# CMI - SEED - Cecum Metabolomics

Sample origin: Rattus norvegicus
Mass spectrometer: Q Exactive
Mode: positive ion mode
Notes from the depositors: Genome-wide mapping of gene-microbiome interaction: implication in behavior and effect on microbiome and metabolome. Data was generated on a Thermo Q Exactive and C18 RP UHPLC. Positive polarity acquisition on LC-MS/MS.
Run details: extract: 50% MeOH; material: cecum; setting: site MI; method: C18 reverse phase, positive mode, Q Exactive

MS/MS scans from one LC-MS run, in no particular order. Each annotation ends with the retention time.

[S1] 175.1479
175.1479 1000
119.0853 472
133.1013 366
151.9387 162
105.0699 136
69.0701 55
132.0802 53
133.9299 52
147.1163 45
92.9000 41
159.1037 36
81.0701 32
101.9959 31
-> Composition C13H19+; not identified further. RT = 8.0 min.
Peak assignments: 69.0701 C5H9+; 81.0701 C6H9+; 105.0699 C8H9+; 119.0853 C9H11+; 133.1013 C10H13+; 147.1163 C11H15+; 175.1479 C13H19+ precursor

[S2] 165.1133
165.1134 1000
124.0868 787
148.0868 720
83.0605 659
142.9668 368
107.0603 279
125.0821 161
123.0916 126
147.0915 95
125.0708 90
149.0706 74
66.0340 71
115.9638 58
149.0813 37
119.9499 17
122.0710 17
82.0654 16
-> Composition C8H13N4+; not identified further. RT = 11.8 min.
Peak assignments: 66.0340 C4H4N+; 83.0605 C4H7N2+; 107.0603 C6H7N2+; 123.0916 C7H11N2+; 124.0868 C6H10N3+; 125.0821 C5H9N4+; 148.0868 C8H10N3+; 149.0813 C7H9N4+; 165.1134 C8H13N4+ precursor

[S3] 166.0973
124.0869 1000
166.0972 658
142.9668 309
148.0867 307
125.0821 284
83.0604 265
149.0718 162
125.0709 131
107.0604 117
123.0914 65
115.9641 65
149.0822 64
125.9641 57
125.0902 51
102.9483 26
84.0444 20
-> Likely formula C8H11N3O ([M+H]+, ion C8H12N3O+). RT = 11.8 min.
Peak assignments: 83.0604 C4H7N2+; 107.0604 C6H7N2+; 123.0914 C7H11N2+; 124.0869 C6H10N3+; 125.0709 C6H9N2O+; 148.0867 C8H10N3+; 149.0718 C8H9N2O+; 166.0972 C8H12N3O+ precursor

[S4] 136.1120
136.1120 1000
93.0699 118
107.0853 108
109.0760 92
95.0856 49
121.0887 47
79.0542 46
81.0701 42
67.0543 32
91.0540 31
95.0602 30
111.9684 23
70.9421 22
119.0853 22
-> Composition C9H14N+; not identified further. RT = 7.9 min.
Peak assignments: 67.0543 C5H7+; 79.0542 C6H7+; 81.0701 C6H9+; 91.0540 C7H7+; 93.0699 C7H9+; 95.0856 C7H11+; 107.0853 C8H11+; 119.0853 C9H11+; 121.0887 C8H11N+•; 136.1120 C9H14N+ precursor

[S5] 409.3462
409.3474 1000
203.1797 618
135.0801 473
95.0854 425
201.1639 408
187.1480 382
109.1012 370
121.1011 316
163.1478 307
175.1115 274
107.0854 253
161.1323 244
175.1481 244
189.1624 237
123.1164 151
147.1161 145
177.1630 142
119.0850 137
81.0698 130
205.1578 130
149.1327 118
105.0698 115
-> Composition C29H45O+; not identified further. RT = 8.0 min.
Peak assignments: 81.0698 C6H9+; 95.0854 C7H11+; 105.0698 C8H9+; 107.0854 C8H11+; 109.1012 C8H13+; 119.0850 C9H11+; 121.1011 C9H13+; 123.1164 C9H15+; 135.0801 C9H11O+; 147.1161 C11H15+; 149.1327 C11H17+; 161.1323 C12H17+; 163.1478 C12H19+; 175.1115 C12H15O+; 175.1481 C13H19+; 177.1630 C13H21+; 187.1480 C14H19+; 201.1639 C15H21+; 203.1797 C15H23+; 205.1578 C14H21O+; 409.3474 C29H45O+ precursor
Structure candidates, most likely first: CC1(C)C=C2C(=CCC3(C)C2CCC2C4(C)CCC(=O)C(C)(C)C4CCC23C)CC1 as [M+H]+, p=0.30; 24-Norursa-3,12-dien-11-one, CC1=CCCC2(C)C1CCC1(C)C2C(=O)C=C2C3C(C)C(C)CCC3(C)CCC21C as [M+H]+, p=0.14; C=C(C)C1CCC2(C)C1CCC1(C)C2CCC2C3(C)CCC(O)C(=C)C3C(O)CC21C as [M+H-H2O]+, p=0.05; CC(C)C1CCC2=C1C1=CCC3C4(C)CCC(=O)C(C)(C)C4CCC3(C)C1(C)CC2 as [M+H]+ (in silico), p=0.04; none of these, p=0.47

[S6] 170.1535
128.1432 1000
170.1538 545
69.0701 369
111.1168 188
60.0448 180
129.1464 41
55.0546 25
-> Composition C10H20NO+; not identified further. RT = 11.8 min.
Peak assignments: 60.0448 C2H6NO+; 69.0701 C5H9+; 111.1168 C8H15+; 128.1432 C8H18N+; 170.1538 C10H20NO+ precursor

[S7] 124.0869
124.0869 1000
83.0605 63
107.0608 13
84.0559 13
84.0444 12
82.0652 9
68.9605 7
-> Composition C6H10N3+; not identified further. Likely class: Diazines. RT = 11.0 min.
Peak assignments: 82.0652 C5H8N+; 83.0605 C4H7N2+; 84.0559 C3H6N3+; 107.0608 C6H7N2+; 124.0869 C6H10N3+ precursor

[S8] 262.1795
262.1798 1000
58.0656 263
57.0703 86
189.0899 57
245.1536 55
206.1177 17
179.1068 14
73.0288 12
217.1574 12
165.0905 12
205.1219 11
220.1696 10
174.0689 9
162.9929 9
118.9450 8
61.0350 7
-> Composition C16H24NO2+; not identified further. RT = 11.8 min.
Peak assignments: 57.0703 C4H9+; 58.0656 C3H8N+; 73.0288 C3H5O2+; 165.0905 C10H13O2+; 179.1068 C11H15O2+; 189.0899 C12H13O2+; 206.1177 C12H16NO2+; 245.1536 C16H21O2+; 262.1798 C16H24NO2+ precursor

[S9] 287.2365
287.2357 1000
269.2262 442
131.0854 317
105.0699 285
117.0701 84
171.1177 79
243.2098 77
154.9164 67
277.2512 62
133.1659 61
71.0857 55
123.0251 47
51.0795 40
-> Composition C20H31O+; not identified further. Likely class: Fatty Acyls. RT = 7.8 min.
Peak assignments: 71.0857 C5H11+; 105.0699 C8H9+; 117.0701 C9H9+; 131.0854 C10H11+; 243.2098 C18H27+; 269.2262 C20H29+; 287.2357 C20H31O+ precursor

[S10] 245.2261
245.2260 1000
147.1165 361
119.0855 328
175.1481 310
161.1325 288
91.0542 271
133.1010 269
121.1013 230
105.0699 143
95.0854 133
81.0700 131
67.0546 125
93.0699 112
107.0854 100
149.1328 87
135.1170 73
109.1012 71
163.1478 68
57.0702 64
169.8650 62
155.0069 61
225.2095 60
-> Composition C18H29+; not identified further. RT = 7.9 min.
Peak assignments: 57.0702 C4H9+; 67.0546 C5H7+; 81.0700 C6H9+; 91.0542 C7H7+; 93.0699 C7H9+; 95.0854 C7H11+; 105.0699 C8H9+; 107.0854 C8H11+; 109.1012 C8H13+; 119.0855 C9H11+; 121.1013 C9H13+; 133.1010 C10H13+; 135.1170 C10H15+; 147.1165 C11H15+; 149.1328 C11H17+; 161.1325 C12H17+; 163.1478 C12H19+; 175.1481 C13H19+; 245.2260 C18H29+ precursor

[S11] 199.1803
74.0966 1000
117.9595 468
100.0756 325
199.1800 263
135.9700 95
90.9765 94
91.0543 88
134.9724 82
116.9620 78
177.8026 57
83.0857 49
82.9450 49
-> Likely formula C11H22N2O ([M+H]+, ion C11H23N2O+). Likely class: Organic carbonic acids and derivatives. RT = 7.9 min.
Peak assignments: 74.0966 C4H12N+; 83.0857 C6H11+; 91.0543 C7H7+; 100.0756 C5H10NO+; 199.1800 C11H23N2O+ precursor
Structure candidates for C11H22N2O [M+H]+, most likely first: 3-cyclohexyl-1,1-diethylurea, CCN(CC)C(=O)NC1CCCCC1, p=0.38; none of these, p=0.62
